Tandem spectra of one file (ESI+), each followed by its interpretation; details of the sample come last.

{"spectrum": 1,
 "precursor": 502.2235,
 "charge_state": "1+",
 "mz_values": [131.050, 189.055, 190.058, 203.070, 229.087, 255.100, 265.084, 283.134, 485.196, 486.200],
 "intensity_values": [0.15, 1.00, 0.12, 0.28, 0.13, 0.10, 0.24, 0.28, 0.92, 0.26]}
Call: Likely formula C30H28O6 ([M+NH4]+, ion C30H32NO6+). Confidence 0.99. RT = 7.8 min.
Annotated peaks: 485.196 = C30H29O6+ (loss of NH3) | 283.134 = C18H19O3+ | 265.084 = C17H13O3+ | 255.100 = C16H15O3+ | 229.087 = C14H13O3+ | 203.070 = C12H11O3+ | 189.055 = C11H9O3+ | 131.050 = C9H7O+

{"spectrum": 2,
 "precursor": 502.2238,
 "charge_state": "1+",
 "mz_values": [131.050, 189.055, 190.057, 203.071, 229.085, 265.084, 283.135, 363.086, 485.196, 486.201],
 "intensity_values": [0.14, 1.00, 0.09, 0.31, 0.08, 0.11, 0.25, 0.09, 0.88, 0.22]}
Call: The ion is C30H32NO6+. Confidence 1.00. RT = 7.8 min.
Annotated peaks: 485.196 = C30H29O6+ (loss of NH3) | 363.086 = C21H15O6+ | 265.084 = C17H13O3+ | 229.085 = C14H13O3+ | 203.071 = C12H11O3+ | 189.055 = C11H9O3+ | 131.050 = C9H7O+

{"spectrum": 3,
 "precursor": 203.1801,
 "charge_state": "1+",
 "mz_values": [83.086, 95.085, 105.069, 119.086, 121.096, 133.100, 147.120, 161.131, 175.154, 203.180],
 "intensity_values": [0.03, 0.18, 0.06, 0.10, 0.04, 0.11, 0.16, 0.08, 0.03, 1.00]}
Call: The ion is C15H23+. Confidence 1.00. RT = 8.0 min.
Annotated peaks: 203.180 = precursor | 133.100 = C10H13+ (loss of C5H10) | 119.086 = C9H11+ (loss of C6H12) | 105.069 = C8H9+ (loss of C7H14) | 95.085 = C7H11+ | 83.086 = C6H11+

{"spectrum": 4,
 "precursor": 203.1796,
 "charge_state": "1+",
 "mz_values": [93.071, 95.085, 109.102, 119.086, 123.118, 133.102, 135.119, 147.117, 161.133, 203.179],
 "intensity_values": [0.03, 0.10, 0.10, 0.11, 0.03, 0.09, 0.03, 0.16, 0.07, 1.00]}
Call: The ion is C15H23+. Confidence 1.00. RT = 8.0 min.
Annotated peaks: 203.179 = precursor | 161.133 = C12H17+ (loss of C3H6) | 147.117 = C11H15+ (loss of C4H8) | 133.102 = C10H13+ (loss of C5H10) | 123.118 = C9H15+ (loss of C6H8) | 119.086 = C9H11+ (loss of C6H12) | 109.102 = C8H13+ (loss of C7H10) | 95.085 = C7H11+

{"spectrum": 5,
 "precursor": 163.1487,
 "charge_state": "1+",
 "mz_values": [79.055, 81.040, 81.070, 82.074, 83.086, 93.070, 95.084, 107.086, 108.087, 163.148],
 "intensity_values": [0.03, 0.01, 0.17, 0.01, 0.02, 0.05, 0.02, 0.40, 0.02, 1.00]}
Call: The ion is C12H19+. Confidence 1.00. RT = 8.0 min.
Annotated peaks: 163.148 = precursor | 107.086 = C8H11+ (loss of C4H8) | 95.084 = C7H11+ (loss of C5H8) | 93.070 = C7H9+ (loss of C5H10) | 83.086 = C6H11+ (loss of C6H8) | 81.070 = C6H9+ (loss of C6H10) | 79.055 = C6H7+ (loss of C6H12)

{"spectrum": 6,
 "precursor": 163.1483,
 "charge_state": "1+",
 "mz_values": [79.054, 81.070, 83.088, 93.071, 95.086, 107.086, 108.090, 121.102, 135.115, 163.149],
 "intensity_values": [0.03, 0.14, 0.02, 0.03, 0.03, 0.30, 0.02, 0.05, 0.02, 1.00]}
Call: The ion is C12H19+. Confidence 1.00. RT = 8.0 min.
Annotated peaks: 163.149 = precursor | 121.102 = C9H13+ (loss of C3H6) | 107.086 = C8H11+ (loss of C4H8) | 95.086 = C7H11+ (loss of C5H8) | 93.071 = C7H9+ (loss of C5H10) | 81.070 = C6H9+ (loss of C6H10) | 79.054 = C6H7+ (loss of C6H12)

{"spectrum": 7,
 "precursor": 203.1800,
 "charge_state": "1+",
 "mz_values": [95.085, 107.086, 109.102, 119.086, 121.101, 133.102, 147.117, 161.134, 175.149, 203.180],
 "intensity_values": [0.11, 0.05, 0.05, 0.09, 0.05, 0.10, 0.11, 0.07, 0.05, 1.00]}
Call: The ion is C15H23+. Confidence 1.00. RT = 8.0 min.
Annotated peaks: 203.180 = precursor | 175.149 = C13H19+ (loss of C2H4) | 147.117 = C11H15+ (loss of C4H8) | 133.102 = C10H13+ (loss of C5H10) | 121.101 = C9H13+ (loss of C6H10) | 119.086 = C9H11+ (loss of C6H12) | 109.102 = C8H13+ (loss of C7H10) | 107.086 = C8H11+ (loss of C7H12) | 95.085 = C7H11+

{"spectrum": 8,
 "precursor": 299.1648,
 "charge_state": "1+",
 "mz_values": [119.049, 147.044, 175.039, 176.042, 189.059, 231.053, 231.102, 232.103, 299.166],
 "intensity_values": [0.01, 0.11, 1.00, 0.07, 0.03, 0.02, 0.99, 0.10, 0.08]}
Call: The ion is C19H23O3+. Confidence 1.00. RT = 8.2 min.
Annotated peaks: 299.166 = precursor | 231.102 = C14H15O3+ (loss of C5H8) | 175.039 = C10H7O3+ | 147.044 = C9H7O2+

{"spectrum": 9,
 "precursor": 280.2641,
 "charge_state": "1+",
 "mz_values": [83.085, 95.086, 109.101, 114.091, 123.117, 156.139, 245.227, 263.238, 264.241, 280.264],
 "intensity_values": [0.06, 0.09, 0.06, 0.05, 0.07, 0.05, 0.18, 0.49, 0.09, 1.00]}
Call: The ion is C18H34NO+. Confidence 1.00. RT = 8.8 min.
Annotated peaks: 280.264 = precursor | 263.238 = C18H31O+ (loss of NH3) | 245.227 = C18H29+ (loss of H2O + NH3) | 156.139 = C9H18NO+ | 123.117 = C9H15+ | 114.091 = C6H12NO+ | 109.101 = C8H13+ | 95.086 = C7H11+ | 83.085 = C6H11+

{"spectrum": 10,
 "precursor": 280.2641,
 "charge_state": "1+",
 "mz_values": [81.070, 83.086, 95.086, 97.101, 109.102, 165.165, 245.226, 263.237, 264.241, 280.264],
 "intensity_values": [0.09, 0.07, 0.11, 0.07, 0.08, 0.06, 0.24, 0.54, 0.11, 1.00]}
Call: The ion is C18H34NO+. Confidence 1.00. RT = 8.8 min.
Annotated peaks: 280.264 = precursor | 263.237 = C18H31O+ (loss of NH3) | 245.226 = C18H29+ (loss of H2O + NH3) | 109.102 = C8H13+ | 97.101 = C7H13+ | 95.086 = C7H11+ | 83.086 = C6H11+ | 81.070 = C6H9+

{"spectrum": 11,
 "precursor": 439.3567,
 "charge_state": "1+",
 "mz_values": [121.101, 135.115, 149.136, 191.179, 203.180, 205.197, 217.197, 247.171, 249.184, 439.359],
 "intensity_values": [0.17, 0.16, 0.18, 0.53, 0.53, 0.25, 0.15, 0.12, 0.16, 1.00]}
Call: The ion is C30H47O2+. Likely class: Prenol lipids. Confidence 1.00. RT = 9.7 min.
Annotated peaks: 439.359 = precursor | 249.184 = C16H25O2+ | 205.197 = C15H25+ | 203.180 = C15H23+ | 191.179 = C14H23+ | 121.101 = C9H13+

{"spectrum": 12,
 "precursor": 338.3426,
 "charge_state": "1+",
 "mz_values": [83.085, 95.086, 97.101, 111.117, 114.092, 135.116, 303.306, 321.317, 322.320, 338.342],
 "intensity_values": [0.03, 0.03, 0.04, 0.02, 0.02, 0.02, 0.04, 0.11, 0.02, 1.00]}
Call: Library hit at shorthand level: FA 22:1 amide | C22H43NO | [M+H]+. RT = 11.4 min.
Annotated peaks: 338.342 = precursor | 321.317 = C22H41O+ (loss of NH3) | 303.306 = C22H39+ (loss of H2O + NH3) | 135.116 = C10H15+ | 114.092 = C6H12NO+ | 111.117 = C8H15+ | 97.101 = C7H13+ | 95.086 = C7H11+ | 83.085 = C6H11+

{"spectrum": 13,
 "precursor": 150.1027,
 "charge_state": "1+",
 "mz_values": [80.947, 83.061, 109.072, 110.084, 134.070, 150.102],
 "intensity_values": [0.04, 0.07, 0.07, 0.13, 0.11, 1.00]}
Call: The ion is C8H12N3+. Confidence 0.97. RT = 12.8 min.
Annotated peaks: 150.102 = precursor | 134.070 = C7H8N3+ (loss of CH4) | 83.061 = C4H7N2+ (loss of C4H5N)

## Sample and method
Species: Citrus sinensis
Instrument: maXis 4G
Study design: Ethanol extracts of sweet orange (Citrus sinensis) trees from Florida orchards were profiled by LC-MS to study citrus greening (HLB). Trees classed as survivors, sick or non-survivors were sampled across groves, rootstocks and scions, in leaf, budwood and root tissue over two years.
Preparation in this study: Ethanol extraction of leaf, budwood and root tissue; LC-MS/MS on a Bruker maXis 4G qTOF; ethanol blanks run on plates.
Sample metadata: material: Roots; setting: orchard grove; health: Survivor; disease rating: 1; strain: Ruby Red scion; extract: ethanol; genotype: rootstock 897 (Cleo x Flying Dragon Trifoliate)
Dataset: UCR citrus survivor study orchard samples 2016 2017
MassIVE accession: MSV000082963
